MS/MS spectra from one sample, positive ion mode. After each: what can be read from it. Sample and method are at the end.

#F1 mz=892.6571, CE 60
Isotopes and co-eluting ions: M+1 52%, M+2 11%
71.0864/377 = C5H11+
73.0291/48 = C3H5O2+
73.0655/93 = C4H9O+
85.1019/253 = C6H13+
87.0447/267 = C4H7O2+
89.0604/1000 = C4H9O2+
117.0916/64 = C6H13O2+
118.0645/48
133.0860/306 = C6H13O3+
177.1121/46 = C8H17O4+
327.9513/49
520.9141/48
-> Likely formula C44H90O16 ([M+NH4]+, ion C44H94NO16+). Likely class: Organooxygen compounds. Confidence 0.91. It comes off at 10.7 min.
Ranked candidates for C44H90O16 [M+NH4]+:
CCCCCCCCCCCCCCOCCOCCOCCOCCOCCOCCOCCOCCOCCOCCOCCOCCOCCOCCOCCO: 0.48
none of these: 0.52

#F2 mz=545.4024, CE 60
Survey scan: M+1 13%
55.0552/216 = C4H7+
57.0709/59 = C4H9+
67.0552/73 = C5H7+
69.0708/73 = C5H9+
75.1084/35
79.0548/47 = C6H7+
87.0450/53 = C4H7O2+
89.0603/135
99.0449/45 = C5H7O2+
103.0048/35
106.0648/52
118.0657/39
146.0960/85
167.9269/36
200.2370/181
271.2804/35
309.2794/137
384.6786/38
545.4029/1000 = C28H58NaO8+ precursor
-> Likely formula C28H58O8 ([M+Na]+, ion C28H58NaO8+). Likely class: Organooxygen compounds. Another ion of the same compound would help confirm this. Confidence 0.92. It comes off at 11.1 min.

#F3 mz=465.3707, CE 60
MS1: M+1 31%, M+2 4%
175.1100/122 = C10H16NaO+
235.8926/32
312.2618/32
313.2507/316 = C20H34NaO+
465.3712/1000 = C30H50NaO2+ precursor
-> Composition C30H50NaO2+; not identified further. Confidence 0.92. It comes off at 11.9 min.

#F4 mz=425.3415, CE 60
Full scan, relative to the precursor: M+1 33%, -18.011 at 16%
55.0552/518 = C4H7+
67.0551/744 = C5H7+
69.0708/392 = C5H9+
79.0551/579 = C6H7+
81.0707/963 = C6H9+
91.0549/757 = C7H7+
93.0705/696 = C7H9+
95.0862/888 = C7H11+
105.0705/991 = C8H9+
107.0861/777 = C8H11+
109.1017/381 = C8H13+
119.0859/1000 = C9H11+
121.1014/582 = C9H13+
131.0861/352 = C10H11+
133.1017/491 = C10H13+
135.1172/325 = C10H15+
145.1014/404 = C11H13+
159.1174/384 = C12H15+
175.1485/275 = C13H19+
177.1642/294 = C13H21+
201.1640/463 = C15H21+
407.3293/348
-> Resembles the [M+H-H2O]+ spectrum of Trametenolic acid (CC(C)=CCCC(C(=O)O)C1CCC2(C)C3=C(CCC12C)C1(C)CCC(O)C(C)(C)C1CC3, m/z 439.3571); the precursor differs by -CH2. That gives C29H45O2+. Treat the relationship as a lead only. It comes off at 12.0 min.

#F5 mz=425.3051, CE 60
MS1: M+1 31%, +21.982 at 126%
53.0395/65 = C4H5+
55.0552/195 = C4H7+
57.0708/32
67.0187/59 = C4H3O+
67.0551/375 = C5H7+
69.0708/303 = C5H9+
79.0550/286 = C6H7+
81.0707/1000 = C6H9+
91.0550/193 = C7H7+
93.0705/353 = C7H9+
95.0496/86 = C6H7O+
95.0862/366 = C7H11+
105.0704/205 = C8H9+
107.0860/185 = C8H11+
109.1017/219 = C8H13+
119.0858/88 = C9H11+
121.1016/136 = C9H13+
135.1170/107 = C10H15+
147.1169/61 = C11H15+
149.1328/49 = C11H17+
167.0703/351 = C9H11O3+
207.1015/58
-> Best ion formula, uncertain: C28H41O3+. Confidence 0.80. It comes off at 12.2 min.

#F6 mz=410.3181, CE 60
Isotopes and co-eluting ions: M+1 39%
55.0553/147 = C4H7+
67.0551/312 = C5H7+
69.0707/236 = C5H9+
79.0550/292 = C6H7+
81.0706/627 = C6H9+
91.0548/148 = C7H7+
93.0705/240 = C7H9+
95.0861/369 = C7H11+
105.0704/210 = C8H9+
107.0497/205 = C7H7O+
107.0862/125 = C8H11+
109.1017/129 = C8H13+
119.0857/86 = C9H11+
121.1017/93 = C9H13+
122.0727/98
123.0809/195 = C8H11O+
135.0809/137 = C9H11O+
135.1168/90 = C10H15+
150.0679/185 = C9H10O2+•
151.0755/1000 = C9H11O2+
189.0913/220 = C12H13O2+
191.1072/220 = C12H15O2+
-> Precursor ion composition C28H42O2+; no structure assigned. It comes off at 13.0 min.

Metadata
MS platform: Thermo Q Exactive Orbitrap
Run type: pooled QC
Sample metadata: duration: 2 weeks; material: Feces; chromatography: Reversed phase; ACQUITY UPLC HSS T3 (100 x 2.1mm, 1.8um)
Study: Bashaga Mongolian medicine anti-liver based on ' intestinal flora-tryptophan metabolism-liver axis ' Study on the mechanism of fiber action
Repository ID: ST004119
